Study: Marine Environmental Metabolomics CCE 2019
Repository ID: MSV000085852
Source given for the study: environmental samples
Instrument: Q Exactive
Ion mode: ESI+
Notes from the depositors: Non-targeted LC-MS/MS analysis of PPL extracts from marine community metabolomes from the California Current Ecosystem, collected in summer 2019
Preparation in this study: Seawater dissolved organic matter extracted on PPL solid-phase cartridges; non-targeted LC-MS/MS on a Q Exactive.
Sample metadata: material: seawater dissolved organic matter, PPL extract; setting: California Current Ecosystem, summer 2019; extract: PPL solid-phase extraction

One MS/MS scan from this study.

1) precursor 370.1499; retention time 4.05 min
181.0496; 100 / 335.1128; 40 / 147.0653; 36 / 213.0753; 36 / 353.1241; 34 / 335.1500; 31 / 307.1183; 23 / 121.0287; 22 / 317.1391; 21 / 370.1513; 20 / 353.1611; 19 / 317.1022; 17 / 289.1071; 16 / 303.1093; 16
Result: The ion is C17H24NO8+.
Annotated peaks: 370.1513 C17H24NO8+ precursor; 353.1241 C17H21O8+ loss of NH3; 335.1128 C17H19O7+ loss of H2O + NH3; 317.1022 C17H17O6+ loss of 2 H2O + NH3; 307.1183 C16H19O6+ loss of CH5NO2; 303.1093 C13H19O8+ loss of C4H5N; 289.1071 C16H17O5+ loss of CH7NO3; 181.0496 C9H9O4+; 147.0653 C6H11O4+; 121.0287 C7H5O2+
